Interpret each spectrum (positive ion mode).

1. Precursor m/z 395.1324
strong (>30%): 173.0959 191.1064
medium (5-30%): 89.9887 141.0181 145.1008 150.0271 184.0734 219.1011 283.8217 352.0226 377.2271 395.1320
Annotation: Ion formula C19H23O9+; adduct and structure open. It comes off at 10.7 min.
Peaks:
141.0181: C6H5O4+
145.1008: C11H13+
173.0959: C12H13O+
191.1064: C12H15O2+
219.1011: C13H15O3+
395.1320: C19H23O9+ precursor
Ranked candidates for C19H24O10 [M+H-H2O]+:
0.30 CC(Cc1ccc(C(C)C(=O)OC2OC(C(=O)O)C(O)C(O)C2O)cc1)C(=O)O
0.70 not listed

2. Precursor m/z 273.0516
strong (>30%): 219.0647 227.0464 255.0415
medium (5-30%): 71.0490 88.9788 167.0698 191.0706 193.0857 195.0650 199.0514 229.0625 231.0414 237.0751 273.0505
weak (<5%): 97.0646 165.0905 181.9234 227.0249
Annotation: Ion formula C12H14ClO5+; adduct and structure open. It comes off at 11.2 min.
Peaks:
71.0490: C4H7O+
88.9788: C3H2ClO+
97.0646: C6H9O+
165.0905: C10H13O2+
167.0698: C9H11O3+
191.0706: C11H11O3+ (CH3ClO2 lost)
193.0857: C11H13O3+ (CHClO2 lost)
195.0650: C10H11O4+ (C2H3ClO lost)
199.0514: C10H12ClO2+ (C2H2O3 lost)
219.0647: C12H11O4+ (H3ClO lost)
227.0464: C11H12ClO3+ (CH2O2 lost)
229.0625: C11H14ClO3+ (CO2 lost)
231.0414: C10H12ClO4+ (C2H2O lost)
237.0751: C12H13O5+ (HCl lost)
255.0415: C12H12ClO4+ (H2O lost)
273.0505: C12H14ClO5+ precursor

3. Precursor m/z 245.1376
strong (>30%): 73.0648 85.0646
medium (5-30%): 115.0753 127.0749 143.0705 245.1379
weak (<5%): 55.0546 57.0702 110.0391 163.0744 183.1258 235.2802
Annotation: Ion formula C12H21O5+; adduct and structure open. It comes off at 10.9 min.
Peaks:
73.0648: C4H9O+
85.0646: C5H9O+
115.0753: C6H11O2+
127.0749: C7H11O2+
143.0705: C7H11O3+
245.1379: C12H21O5+ precursor

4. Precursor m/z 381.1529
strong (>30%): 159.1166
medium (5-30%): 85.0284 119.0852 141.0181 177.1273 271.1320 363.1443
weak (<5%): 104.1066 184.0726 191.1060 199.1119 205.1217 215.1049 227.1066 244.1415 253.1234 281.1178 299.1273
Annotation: Ion formula C19H25O8+; adduct and structure open. It comes off at 10.6 min.
Peaks:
85.0284: C4H5O2+
119.0852: C9H11+
141.0181: C6H5O4+
159.1166: C12H15+
177.1273: C12H17O+
191.1060: C12H15O2+
199.1119: C14H15O+
271.1320: C17H19O3+
299.1273: C18H19O4+ (CH6O4 lost)
363.1443: C19H23O7+ (H2O lost)

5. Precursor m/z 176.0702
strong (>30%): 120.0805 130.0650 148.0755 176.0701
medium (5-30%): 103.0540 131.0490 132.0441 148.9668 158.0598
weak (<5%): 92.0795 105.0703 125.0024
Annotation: Ion C10H10NO2+, likely [M+H]+ of C10H9NO2; structure open. It comes off at 10.2 min.
Peaks:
103.0540: C8H7+ (C2H3NO2 lost)
105.0703: C8H9+ (C2HNO2 lost)
120.0805: C8H10N+ (C2O2 lost)
130.0650: C9H8N+ (CH2O2 lost)
131.0490: C9H7O+ (CH3NO lost)
132.0441: C8H6NO+ (C2H4O lost)
148.0755: C9H10NO+ (CO lost)
158.0598: C10H8NO+ (H2O lost)
176.0701: C10H10NO2+ precursor

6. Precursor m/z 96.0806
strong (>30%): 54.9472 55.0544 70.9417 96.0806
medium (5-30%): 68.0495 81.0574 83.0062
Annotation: Ion formula C6H10N+; adduct and structure open. It comes off at 9.6 min.
Peaks:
55.0544: C4H7+ (C2H3N lost)
68.0495: C4H6N+ (C2H4 lost)
96.0806: C6H10N+ precursor

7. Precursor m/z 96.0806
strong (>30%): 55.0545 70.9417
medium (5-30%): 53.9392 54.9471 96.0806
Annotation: Ion formula C6H10N+; adduct and structure open. It comes off at 10.3 min.
Peaks:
55.0545: C4H7+ (C2H3N lost)
96.0806: C6H10N+ precursor

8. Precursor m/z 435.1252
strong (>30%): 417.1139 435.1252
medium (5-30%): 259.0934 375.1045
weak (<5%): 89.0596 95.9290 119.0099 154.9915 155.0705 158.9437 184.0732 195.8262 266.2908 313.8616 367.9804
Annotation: Ion formula C19H24NaO10+; adduct and structure open. Class: Organooxygen compounds. It comes off at 10.5 min.
Peaks:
89.0596: C4H9O2+
119.0099: C5H4NaO2+
155.0705: C8H11O3+
259.0934: C13H16NaO4+
375.1045: C17H20NaO8+ (C2H4O2 lost)
417.1139: C19H22NaO9+ (H2O lost)
435.1252: C19H24NaO10+ precursor

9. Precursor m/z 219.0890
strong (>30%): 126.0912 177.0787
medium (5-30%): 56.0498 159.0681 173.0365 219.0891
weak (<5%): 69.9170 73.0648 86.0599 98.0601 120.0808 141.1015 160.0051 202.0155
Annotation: Ion C9H16ClN2O2+, likely [M+H]+ of C9H15ClN2O2; structure open. It comes off at 9.6 min.
Peaks:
56.0498: C3H6N+
120.0808: C8H10N+ (CH6ClNO2 lost)
126.0912: C7H12NO+ (C2H4ClNO lost)
159.0681: C7H12ClN2+ (C2H4O2 lost)
173.0365: C8H10ClO2+ (CH6N2 lost)
177.0787: C7H14ClN2O+ (C2H2O lost)
219.0891: C9H16ClN2O2+ precursor

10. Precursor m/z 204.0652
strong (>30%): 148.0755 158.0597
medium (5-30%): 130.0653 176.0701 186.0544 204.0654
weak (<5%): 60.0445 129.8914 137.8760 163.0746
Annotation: Ion C11H10NO3+, likely [M+H]+ of C11H9NO3; structure open. It comes off at 10.7 min.
Peaks:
130.0653: C9H8N+ (C2H2O3 lost)
148.0755: C9H10NO+ (C2O2 lost)
158.0597: C10H8NO+ (CH2O2 lost)
176.0701: C10H10NO2+ (CO lost)
186.0544: C11H8NO2+ (H2O lost)
204.0654: C11H10NO3+ precursor
Ranked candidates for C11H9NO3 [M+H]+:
0.18 Indole-3-pyrubate, O=C(O)C(=O)Cc1c[nH]c2ccccc12
0.82 not listed

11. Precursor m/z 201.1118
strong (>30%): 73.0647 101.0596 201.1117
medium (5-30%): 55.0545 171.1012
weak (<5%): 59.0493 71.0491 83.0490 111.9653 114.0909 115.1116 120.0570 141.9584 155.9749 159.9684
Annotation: Ion formula C10H17O4+; adduct and structure open. It comes off at 9.8 min.
Peaks:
55.0545: C4H7+
71.0491: C4H7O+
73.0647: C4H9O+
101.0596: C5H9O2+
171.1012: C9H15O3+ (CH2O lost)
201.1117: C10H17O4+ precursor

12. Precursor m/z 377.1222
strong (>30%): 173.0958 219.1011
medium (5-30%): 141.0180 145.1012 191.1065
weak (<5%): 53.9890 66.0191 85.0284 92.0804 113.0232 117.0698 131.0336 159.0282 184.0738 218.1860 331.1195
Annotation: Best ion formula, uncertain: C19H21O8+. It comes off at 10.6 min.
Peaks:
113.0232: C5H5O3+
141.0180: C6H5O4+
145.1012: C11H13+
173.0958: C12H13O+
191.1065: C12H15O2+
219.1011: C13H15O3+

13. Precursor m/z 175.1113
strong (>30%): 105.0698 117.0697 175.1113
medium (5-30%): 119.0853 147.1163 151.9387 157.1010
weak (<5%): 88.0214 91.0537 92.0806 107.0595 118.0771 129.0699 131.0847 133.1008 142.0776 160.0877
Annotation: Ion formula C12H15O+; adduct and structure open. It comes off at 10.4 min.
Peaks:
105.0698: C8H9+ (C4H6O lost)
117.0697: C9H9+ (C3H6O lost)
119.0853: C9H11+ (C3H4O lost)
147.1163: C11H15+ (CO lost)
157.1010: C12H13+ (H2O lost)
175.1113: C12H15O+ precursor

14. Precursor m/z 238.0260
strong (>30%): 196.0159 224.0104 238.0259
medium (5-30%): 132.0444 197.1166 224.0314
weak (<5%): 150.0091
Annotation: Ion C11H9ClNO3+, likely [M+H]+ of C11H8ClNO3; structure open. It comes off at 11.2 min.
Peaks:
132.0444: C8H6NO+
196.0159: C9H7ClNO2+ (C2H2O lost)
224.0104: C10H7ClNO3+ (CH2 lost)
238.0259: C11H9ClNO3+ precursor
Ranked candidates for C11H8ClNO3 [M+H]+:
0.08 methyl 1-chloro-4-hydroxyisoquinoline-3-carboxylate, COC(=O)c1nc(Cl)c2ccccc2c1O
0.06 methyl 3-chloro-4-oxo-1H-quinoline-2-carboxylate, COC(=O)c1[nH]c2ccccc2c(=O)c1Cl
0.03 COC(=O)c1nc2ccccc2c(Cl)c1O (in silico)
0.83 not listed

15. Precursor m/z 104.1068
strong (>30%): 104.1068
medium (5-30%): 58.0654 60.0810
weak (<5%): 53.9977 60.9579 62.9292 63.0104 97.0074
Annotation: Ion formula C5H14NO+; adduct and structure open. Class: Organonitrogen compounds. Possibly formed in the source. It comes off at 10.8 min.
Peaks:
58.0654: C3H8N+ (C2H6O lost)
60.0810: C3H10N+ (C2H4O lost)
104.1068: C5H14NO+ precursor

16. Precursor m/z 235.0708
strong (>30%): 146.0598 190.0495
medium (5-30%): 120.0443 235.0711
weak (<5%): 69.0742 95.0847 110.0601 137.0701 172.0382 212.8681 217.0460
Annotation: Ion formula C11H11N2O4+; adduct and structure open. It comes off at 9.7 min.
Peaks:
120.0443: C7H6NO+
146.0598: C9H8NO+ (C2H3NO3 lost)
190.0495: C10H8NO3+ (CH3NO lost)
235.0711: C11H11N2O4+ precursor
Ranked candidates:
0.14 2-[(2-aminobenzoyl)amino]butanedioic acid, Nc1ccccc1C(=O)NC(CC(=O)O)C(=O)O as [M+H-H2O]+
0.03 O=C(O)CC1NC(=O)c2ccccc2NC1=O as [M+H]+
0.83 not listed

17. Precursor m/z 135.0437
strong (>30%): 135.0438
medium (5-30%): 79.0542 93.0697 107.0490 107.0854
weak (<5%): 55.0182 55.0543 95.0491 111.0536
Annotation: Ion formula C8H7O2+; adduct and structure open. It comes off at 9.7 min.
Peaks:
55.0182: C3H3O+ (C5H4O lost)
79.0542: C6H7+ (C2O2 lost)
107.0490: C7H7O+ (CO lost)
135.0438: C8H7O2+ precursor

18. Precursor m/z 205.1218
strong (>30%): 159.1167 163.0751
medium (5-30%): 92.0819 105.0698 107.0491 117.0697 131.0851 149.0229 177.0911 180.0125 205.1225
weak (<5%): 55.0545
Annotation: Ion formula C13H17O2+; adduct and structure open. Class: Phenylpropanoic acids. It comes off at 10.5 min.
Peaks:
55.0545: C4H7+
105.0698: C8H9+
107.0491: C7H7O+ (C6H10O lost)
117.0697: C9H9+ (C4H8O2 lost)
131.0851: C10H11+ (C3H6O2 lost)
159.1167: C12H15+ (CH2O2 lost)
163.0751: C10H11O2+ (C3H6 lost)
177.0911: C11H13O2+ (C2H4 lost)
205.1225: C13H17O2+ precursor

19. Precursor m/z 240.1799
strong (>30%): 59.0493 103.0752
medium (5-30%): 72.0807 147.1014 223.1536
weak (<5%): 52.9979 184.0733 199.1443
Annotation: C10H22O5, seen as [M+NH4]+; assigned to Tetraglyme, COCCOCCOCCOCCOC. Class: Organooxygen compounds. It comes off at 9.8 min.
Peaks:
59.0493: C3H7O+
103.0752: C5H11O2+ (piece *CCOCCOC)
147.1014: C7H15O3+ (piece *CCOCCOCCOC)
223.1536: C10H23O5+ (NH3 lost)
Ranked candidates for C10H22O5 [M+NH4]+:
0.98 Tetraglyme, COCCOCCOCCOCCOC
0.02 not listed

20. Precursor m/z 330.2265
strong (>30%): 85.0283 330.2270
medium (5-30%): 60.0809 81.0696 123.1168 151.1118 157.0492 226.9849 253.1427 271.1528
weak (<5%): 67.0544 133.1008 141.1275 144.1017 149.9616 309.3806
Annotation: Level 3: CAR 10:1;O | C17H31NO5 | [M+H]+. Only the carbons, unsaturation and extra oxygens of the chain are known. It comes off at 10.9 min.
Peaks:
60.0809: C3H10N+
67.0544: C5H7+
81.0696: C6H9+
85.0283: C4H5O2+
123.1168: C9H15+
133.1008: C10H13+
141.1275: C9H17O+
144.1017: C7H14NO2+
151.1118: C10H15O+
157.0492: C7H9O4+
253.1427: C14H21O4+ (C3H11NO lost)
271.1528: C14H23O5+ (C3H9N lost)
330.2270: C17H32NO5+ precursor

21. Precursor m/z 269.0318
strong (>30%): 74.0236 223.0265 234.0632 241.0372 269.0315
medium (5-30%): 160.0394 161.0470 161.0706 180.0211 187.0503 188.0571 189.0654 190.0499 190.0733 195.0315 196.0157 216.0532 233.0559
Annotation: Ion formula C11H10ClN2O4+; adduct and structure open. It comes off at 9.3 min.
Peaks:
74.0236: C2H4NO2+
160.0394: C9H6NO2+
161.0706: C9H9N2O+
180.0211: C9H7ClNO+ (C2H3NO3 lost)
187.0503: C10H7N2O2+ (CH3ClO2 lost)
188.0571: C10H8N2O2+•
189.0654: C10H9N2O2+ (CHClO2 lost)
190.0499: C10H8NO3+ (CH2ClNO lost)
190.0733: C10H10N2O2+•
195.0315: C9H8ClN2O+ (C2H2O3 lost)
196.0157: C9H7ClNO2+ (C2H3NO2 lost)
216.0532: C11H8N2O3+•
223.0265: C10H8ClN2O2+ (CH2O2 lost)
233.0559: C11H9N2O4+ (HCl lost)
234.0632: C11H10N2O4+•
241.0372: C10H10ClN2O3+ (CO lost)
269.0315: C11H10ClN2O4+ precursor

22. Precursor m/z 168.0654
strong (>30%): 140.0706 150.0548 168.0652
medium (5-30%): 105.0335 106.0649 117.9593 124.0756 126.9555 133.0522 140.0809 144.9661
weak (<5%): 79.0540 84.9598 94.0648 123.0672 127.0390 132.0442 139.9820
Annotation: Ion C8H10NO3+, likely [M+H]+ of C8H9NO3; structure open. It comes off at 9.8 min.
Peaks:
79.0540: C6H7+ (C2H3NO3 lost)
94.0648: C6H8N+ (C2H2O3 lost)
105.0335: C7H5O+ (CH5NO2 lost)
106.0649: C7H8N+ (CH2O3 lost)
124.0756: C7H10NO+ (CO2 lost)
127.0390: C6H7O3+ (C2H3N lost)
132.0442: C8H6NO+ (2 H2O lost)
133.0522: C8H7NO+•
140.0706: C7H10NO2+ (CO lost)
150.0548: C8H8NO2+ (H2O lost)
168.0652: C8H10NO3+ precursor
Ranked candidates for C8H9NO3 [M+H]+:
0.17 Pyridoxal, Cc1ncc(CO)c(C=O)c1O
0.83 not listed

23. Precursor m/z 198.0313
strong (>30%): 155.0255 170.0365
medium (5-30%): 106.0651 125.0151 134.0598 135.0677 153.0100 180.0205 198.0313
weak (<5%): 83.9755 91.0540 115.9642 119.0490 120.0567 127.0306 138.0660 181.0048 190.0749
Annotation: Ion formula C9H9ClNO2+; adduct and structure open. It comes off at 9.6 min.
Peaks:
106.0651: C7H8N+ (C2HClO2 lost)
125.0151: C7H6Cl+ (C2H3NO2 lost)
134.0598: C8H8NO+ (CHClO lost)
135.0677: C8H9NO+•
153.0100: C8H6ClO+ (CH3NO lost)
155.0255: C8H8ClO+ (HNCO lost)
170.0365: C8H9ClNO+ (CO lost)
180.0205: C9H7ClNO+ (H2O lost)
198.0313: C9H9ClNO2+ precursor

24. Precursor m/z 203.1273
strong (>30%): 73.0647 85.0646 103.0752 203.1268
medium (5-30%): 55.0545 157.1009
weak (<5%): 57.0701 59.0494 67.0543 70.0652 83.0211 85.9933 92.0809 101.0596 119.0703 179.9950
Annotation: Ion formula C10H19O4+; adduct and structure open. It comes off at 9.4 min.
Peaks:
55.0545: C4H7+
73.0647: C4H9O+
85.0646: C5H9O+
103.0752: C5H11O2+
203.1268: C10H19O4+ precursor
Ranked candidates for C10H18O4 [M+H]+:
0.18 1,4-Butanediol diglycidyl ether, C(CCOCC1CO1)COCC1CO1
0.82 not listed

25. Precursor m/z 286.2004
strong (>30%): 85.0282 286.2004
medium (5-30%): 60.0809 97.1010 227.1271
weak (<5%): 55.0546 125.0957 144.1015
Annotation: Ion formula C15H28NO4+; adduct and structure open. Class: Fatty Acyls. It comes off at 11.1 min.
Peaks:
60.0809: C3H10N+
85.0282: C4H5O2+
97.1010: C7H13+
227.1271: C12H19O4+ (C3H9N lost)
286.2004: C15H28NO4+ precursor

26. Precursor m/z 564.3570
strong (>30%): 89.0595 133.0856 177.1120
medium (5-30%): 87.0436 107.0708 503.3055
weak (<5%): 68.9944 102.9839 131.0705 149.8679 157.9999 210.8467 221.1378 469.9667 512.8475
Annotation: C24H50O13, [M+NH4]+: dodecaethylene glycol or an isomer (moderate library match). OCCOCCOCCOCCOCCOCCOCCOCCOCCOCCOCCOCCO. Compound class: Organic oxygen compounds > Organooxygen compounds. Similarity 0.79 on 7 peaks. It comes off at 9.7 min.
Peaks:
87.0436: C4H7O2+
89.0595: C4H9O2+
131.0705: C6H11O3+
133.0856: C6H13O3+
177.1120: C8H17O4+
221.1378: C10H21O5+
503.3055: C22H47O12+ (C2H7NO lost)

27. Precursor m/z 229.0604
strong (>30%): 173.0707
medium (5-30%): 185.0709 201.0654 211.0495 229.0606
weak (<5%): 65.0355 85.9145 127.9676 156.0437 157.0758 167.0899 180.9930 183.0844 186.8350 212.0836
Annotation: Ion C12H9N2O3+, likely [M+H]+ of C12H8N2O3; structure open. It comes off at 9.9 min.
Peaks:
157.0758: C10H9N2+ (C2O3 lost)
173.0707: C10H9N2O+ (C2O2 lost)
185.0709: C11H9N2O+ (CO2 lost)
201.0654: C11H9N2O2+ (CO lost)
211.0495: C12H7N2O2+ (H2O lost)
229.0606: C12H9N2O3+ precursor

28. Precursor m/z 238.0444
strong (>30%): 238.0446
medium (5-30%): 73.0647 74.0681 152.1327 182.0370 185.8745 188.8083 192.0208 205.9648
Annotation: No annotation. It comes off at 10.3 min.

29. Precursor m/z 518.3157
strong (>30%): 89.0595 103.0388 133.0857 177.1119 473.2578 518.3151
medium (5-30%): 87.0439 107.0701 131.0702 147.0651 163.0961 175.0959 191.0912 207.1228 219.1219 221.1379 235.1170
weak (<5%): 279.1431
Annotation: Ion C22H48NO12+, likely [M+NH4]+ of C22H44O12; structure open. Class: Carboxylic acids and derivatives. It comes off at 9.6 min.
Peaks:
87.0439: C4H7O2+
89.0595: C4H9O2+
103.0388: C4H7O3+
107.0701: C4H11O3+
131.0702: C6H11O3+
133.0857: C6H13O3+
147.0651: C6H11O4+
163.0961: C7H15O4+
175.0959: C8H15O4+
177.1119: C8H17O4+
191.0912: C8H15O5+
207.1228: C9H19O5+
219.1219: C10H19O5+
221.1379: C10H21O5+
235.1170: C10H19O6+
279.1431: C12H23O7+
473.2578: C20H41O12+ (C2H7N lost)
518.3151: C22H48NO12+ precursor
Ranked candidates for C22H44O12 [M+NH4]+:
0.20 CCOC(=O)COCCOCCOCCOCCOCCOCCOCCOCCOCCO (in silico)
0.03 COC(=O)CCOCCOCCOCCOCCOCCOCCOCCOCCOCCO
0.77 not listed

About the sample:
Sample origin: Homo sapiens
Sample: method: LC-MS/MS positive, data-dependent MS2 setting IE2; material: plasma
Title: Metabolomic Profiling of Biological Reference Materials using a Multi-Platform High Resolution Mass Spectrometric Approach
